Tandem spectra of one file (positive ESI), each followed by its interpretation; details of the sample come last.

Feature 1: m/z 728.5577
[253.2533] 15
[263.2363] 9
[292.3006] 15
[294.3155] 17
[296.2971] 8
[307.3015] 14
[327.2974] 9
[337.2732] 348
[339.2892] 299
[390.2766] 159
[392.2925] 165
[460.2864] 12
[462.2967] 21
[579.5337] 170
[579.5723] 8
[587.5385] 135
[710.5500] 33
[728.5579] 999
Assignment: Likely formula C41H78NO7P ([M+H]+, ion C41H79NO7P+). Likely class: Glycerophospholipids. (p = 0.97). Retention time: 7.2 min.
Annotated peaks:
253.2533: C17H33O+
292.3006: C20H38N+
294.3155: C20H40N+
337.2732: C21H37O3+
339.2892: C21H39O3+
390.2766: C20H41NO4P+
462.2967: C23H45NO6P+
579.5337: C37H71O4+
587.5385: C39H71O3+
710.5500: C41H77NO6P+ loss of H2O
728.5579: C41H79NO7P+ (precursor)

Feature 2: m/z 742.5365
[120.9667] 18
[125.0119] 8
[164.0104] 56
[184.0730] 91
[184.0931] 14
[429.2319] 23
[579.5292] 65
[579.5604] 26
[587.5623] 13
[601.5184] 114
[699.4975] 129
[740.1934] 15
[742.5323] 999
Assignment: Composition C39H78NNaO8P+; not identified further. Likely class: Glycerophospholipids. (p = 0.97). Retention time: 7.3 min.
Annotated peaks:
601.5184: C37H70NaO4+
699.4975: C37H73NaO8P+ loss of C2H5N
742.5323: C39H78NNaO8P+ (precursor)

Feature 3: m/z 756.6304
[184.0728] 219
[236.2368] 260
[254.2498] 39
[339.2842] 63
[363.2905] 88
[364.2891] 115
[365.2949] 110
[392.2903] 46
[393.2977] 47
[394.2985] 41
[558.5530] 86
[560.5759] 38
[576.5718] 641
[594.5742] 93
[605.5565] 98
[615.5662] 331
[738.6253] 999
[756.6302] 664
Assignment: Likely formula C44H85NO8 ([M+H]+, ion C44H86NO8+). Likely class: Sphingolipids. (p = 0.96). Retention time: 7.4 min.
Annotated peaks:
184.0728: C9H12O4+•
236.2368: C16H30N+
363.2905: C23H39O3+
365.2949: C22H39NO3+•
393.2977: C24H41O4+
576.5718: C38H74NO2+
738.6253: C44H84NO7+ loss of H2O
756.6302: C44H86NO8+ (precursor)

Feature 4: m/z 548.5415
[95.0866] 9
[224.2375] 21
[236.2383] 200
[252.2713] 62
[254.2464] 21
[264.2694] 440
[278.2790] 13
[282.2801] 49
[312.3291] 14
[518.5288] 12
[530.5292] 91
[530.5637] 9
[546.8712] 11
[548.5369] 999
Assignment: Cer 36:1;O2, C36H71NO3, [M+H-H2O]+; ceramide by its class-specific fragments. Sum composition; the individual chains are not resolved. Retention time: 7.4 min.
Annotated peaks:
224.2375: C15H30N+
236.2383: C16H30N+
254.2464: C16H32NO+
264.2694: C18H34N+
282.2801: C18H36NO+
530.5292: C36H68NO+ loss of H2O
548.5369: C36H70NO2+ (precursor)

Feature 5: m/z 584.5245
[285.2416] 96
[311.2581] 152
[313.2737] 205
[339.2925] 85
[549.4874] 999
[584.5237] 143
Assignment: Fragments are those of a diacylglycerol. Mass fits DG 32:1, C35H66O5, as [M+NH4]+. Only the total of carbons and double bonds is known. Retention time: 7.5 min.
Annotated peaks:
285.2416: C17H33O3+
311.2581: C19H35O3+
313.2737: C19H37O3+
549.4874: C35H65O4+ loss of H2O + NH3
584.5237: C35H70NO5+ (precursor)

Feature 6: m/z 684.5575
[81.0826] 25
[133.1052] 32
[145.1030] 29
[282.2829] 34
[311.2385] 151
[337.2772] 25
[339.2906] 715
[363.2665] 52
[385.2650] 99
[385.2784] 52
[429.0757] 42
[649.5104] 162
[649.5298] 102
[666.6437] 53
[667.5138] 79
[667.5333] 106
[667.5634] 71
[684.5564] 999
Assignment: Likely formula C43H70O5 ([M+NH4]+, ion C43H74NO5+). Likely class: Glycerolipids. (p = 0.94). Retention time: 7.5 min.
Annotated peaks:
311.2385: C22H31O+
339.2906: C21H39O3+
363.2665: C26H35O+
667.5333: C43H71O5+ loss of NH3
684.5564: C43H74NO5+ (precursor)

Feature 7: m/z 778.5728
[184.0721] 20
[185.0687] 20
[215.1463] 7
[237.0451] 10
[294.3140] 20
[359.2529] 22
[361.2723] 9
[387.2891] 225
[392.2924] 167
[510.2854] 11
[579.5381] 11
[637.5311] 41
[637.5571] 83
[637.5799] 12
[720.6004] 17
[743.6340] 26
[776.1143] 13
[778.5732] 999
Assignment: Composition C45H81NO7P+; not identified further. Likely class: Glycerophospholipids. (p = 1.00). Retention time: 7.5 min.
Annotated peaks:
294.3140: C20H40N+
361.2723: C23H37O3+
387.2891: C25H39O3+
392.2924: C20H43NO4P+
637.5311: C39H74O4P+
637.5571: C43H73O3+
778.5732: C45H81NO7P+ (precursor)

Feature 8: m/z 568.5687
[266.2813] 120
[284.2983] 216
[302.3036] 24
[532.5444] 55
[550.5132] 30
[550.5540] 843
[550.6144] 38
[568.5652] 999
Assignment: Cer 36:0;O2, C36H73NO3, [M+H]+ (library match). Only the total of carbons and double bonds is known. (ceramide). Retention time: 7.6 min.
Annotated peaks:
302.3036: C18H40NO2+
532.5444: C36H70NO+ loss of 2 H2O
550.5540: C36H72NO2+ loss of H2O
568.5652: C36H74NO3+ (precursor)

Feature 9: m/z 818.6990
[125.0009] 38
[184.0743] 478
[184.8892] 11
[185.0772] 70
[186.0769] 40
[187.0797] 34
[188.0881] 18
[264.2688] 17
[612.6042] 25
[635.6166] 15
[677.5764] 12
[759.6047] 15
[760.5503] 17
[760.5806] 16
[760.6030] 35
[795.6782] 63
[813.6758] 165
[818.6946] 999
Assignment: Lipid: PC O-39:0 (C47H96NO7P, [M+H]+). Only the total of carbons and double bonds is known. Retention time: 7.6 min.
Annotated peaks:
125.0009: C2H6O4P+
184.0743: C5H15NO4P+
818.6946: C47H97NO7P+ (precursor)

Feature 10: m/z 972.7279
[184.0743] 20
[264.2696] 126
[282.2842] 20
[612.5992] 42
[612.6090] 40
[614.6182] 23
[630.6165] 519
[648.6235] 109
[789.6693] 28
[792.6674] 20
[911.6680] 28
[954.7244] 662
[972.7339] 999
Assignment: Hex2Cer 18:1;O2/24:1, C54H101NO13, [M+H]+ (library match). Double-bond positions are not determined. (dihexosylceramide). Retention time: 7.7 min.
Annotated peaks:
264.2696: C18H34N+
612.6090: C42H78NO+
630.6165: C42H80NO2+
954.7244: C54H100NO12+ loss of H2O
972.7339: C54H102NO13+ (precursor)

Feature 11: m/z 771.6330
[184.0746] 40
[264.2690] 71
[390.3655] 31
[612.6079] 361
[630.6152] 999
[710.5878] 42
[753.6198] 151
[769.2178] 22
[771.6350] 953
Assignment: Likely formula C44H87N2O6P ([M+H]+, ion C44H88N2O6P+). Likely class: Organic phosphoric acids and derivatives. (p = 0.99). Retention time: 7.8 min.
Annotated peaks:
264.2690: C18H34N+
612.6079: C42H78NO+
630.6152: C42H80NO2+
710.5878: C42H81NO5P+ loss of C2H7NO
771.6350: C44H88N2O6P+ (precursor)

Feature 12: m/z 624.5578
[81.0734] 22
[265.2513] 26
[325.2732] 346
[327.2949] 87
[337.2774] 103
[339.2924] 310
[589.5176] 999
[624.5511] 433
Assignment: Composition C38H74NO5+; not identified further. Likely class: Glycerolipids. (p = 1.00). Retention time: 7.8 min.
Annotated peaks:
325.2732: C20H37O3+
337.2774: C24H35N+•
339.2924: C24H37N+•
589.5176: C38H69O4+ loss of H2O + NH3
624.5511: C38H74NO5+ (precursor)

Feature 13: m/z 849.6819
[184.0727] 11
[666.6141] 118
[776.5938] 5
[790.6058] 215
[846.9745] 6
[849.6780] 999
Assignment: Lipid SM 43:2;O2 (C48H95N2O6P, [M+Na]+); chains and positions are not fixed. (p = 0.99). Retention time: 7.9 min.
Annotated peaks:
790.6058: C45H86NNaO6P+ loss of C3H9N
849.6780: C48H95N2NaO6P+ (precursor)

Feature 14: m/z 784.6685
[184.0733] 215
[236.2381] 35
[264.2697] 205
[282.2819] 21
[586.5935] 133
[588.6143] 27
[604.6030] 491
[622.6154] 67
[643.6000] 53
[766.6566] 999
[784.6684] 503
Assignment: Likely formula C46H89NO8 ([M+H]+, ion C46H90NO8+). Likely class: Sphingolipids. (p = 1.00). Retention time: 7.9 min.
Annotated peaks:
184.0733: C9H12O4+•
264.2697: C18H34N+
586.5935: C40H76NO+
604.6030: C40H78NO2+
622.6154: C40H80NO3+
643.6000: C43H79O3+
766.6566: C46H88NO7+ loss of H2O
784.6684: C46H90NO8+ (precursor)

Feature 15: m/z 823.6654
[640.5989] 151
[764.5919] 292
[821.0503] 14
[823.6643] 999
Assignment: Lipid SM 41:1;O2 (C46H93N2O6P, [M+Na]+); chains and positions are not fixed. (p = 0.93). Retention time: 8.0 min.
Annotated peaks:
764.5919: C43H84NNaO6P+ loss of C3H9N
823.6643: C46H93N2NaO6P+ (precursor)

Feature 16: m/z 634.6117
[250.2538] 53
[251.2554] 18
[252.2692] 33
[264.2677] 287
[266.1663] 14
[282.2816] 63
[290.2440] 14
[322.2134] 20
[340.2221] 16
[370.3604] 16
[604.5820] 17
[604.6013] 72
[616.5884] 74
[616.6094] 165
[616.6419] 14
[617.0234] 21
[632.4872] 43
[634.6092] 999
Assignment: Level 3: Cer 18:1;O2/23:1 | C41H79NO3 | [M+H]+. Retention time: 8.0 min.
Annotated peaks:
250.2538: C17H32N+
252.2692: C17H34N+
264.2677: C18H34N+
604.6013: C40H78NO2+ loss of CH2O
634.6092: C41H80NO3+ (precursor)

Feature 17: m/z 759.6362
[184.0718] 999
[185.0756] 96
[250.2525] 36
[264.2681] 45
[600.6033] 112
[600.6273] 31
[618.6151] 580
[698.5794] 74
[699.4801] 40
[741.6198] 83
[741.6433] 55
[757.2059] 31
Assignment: Precursor ion composition C43H88N2O6P+; no structure assigned. Retention time: 8.1 min.
Annotated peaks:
264.2681: C18H34N+
618.6151: C41H80NO2+

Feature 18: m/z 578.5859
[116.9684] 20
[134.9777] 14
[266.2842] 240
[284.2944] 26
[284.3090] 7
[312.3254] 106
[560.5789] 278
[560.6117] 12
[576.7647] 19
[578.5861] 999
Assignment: Composition C38H76NO2+; not identified further. (p = 1.00). Retention time: 8.1 min.
Annotated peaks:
266.2842: C18H36N+
284.2944: C18H38NO+
312.3254: C20H42NO+
560.5789: C38H74NO+ loss of H2O
578.5861: C38H76NO2+ (precursor)

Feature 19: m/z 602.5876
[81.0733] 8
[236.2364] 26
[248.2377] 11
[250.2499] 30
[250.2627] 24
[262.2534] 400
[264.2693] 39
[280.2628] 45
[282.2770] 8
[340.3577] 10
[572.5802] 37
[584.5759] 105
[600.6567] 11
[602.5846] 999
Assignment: Composition C40H76NO2+; not identified further. Likely class: Fatty Acyls. (p = 1.00). Retention time: 8.1 min.
Annotated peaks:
236.2364: C16H30N+
262.2534: C18H32N+
264.2693: C18H34N+
280.2628: C18H34NO+
572.5802: C39H74NO+ loss of CH2O
584.5759: C40H74NO+ loss of H2O
602.5846: C40H76NO2+ (precursor)

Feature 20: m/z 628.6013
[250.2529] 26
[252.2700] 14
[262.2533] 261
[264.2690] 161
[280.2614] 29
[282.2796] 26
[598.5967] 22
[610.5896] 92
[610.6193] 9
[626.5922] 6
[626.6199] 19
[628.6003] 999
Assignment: ceramide; Cer 42:3;O2; C42H79NO3; [M+H-H2O]+. Sum composition; the individual chains are not resolved. Retention time: 8.1 min.
Annotated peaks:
250.2529: C17H32N+
252.2700: C17H34N+
262.2533: C18H32N+
264.2690: C18H34N+
282.2796: C18H36NO+
598.5967: C41H76NO+ loss of CH2O
610.5896: C42H76NO+ loss of H2O
628.6003: C42H78NO2+ (precursor)

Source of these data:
Species named by the depositors: Homo sapiens/Rattus norvegicus
Method: QTOF positive mode
Title: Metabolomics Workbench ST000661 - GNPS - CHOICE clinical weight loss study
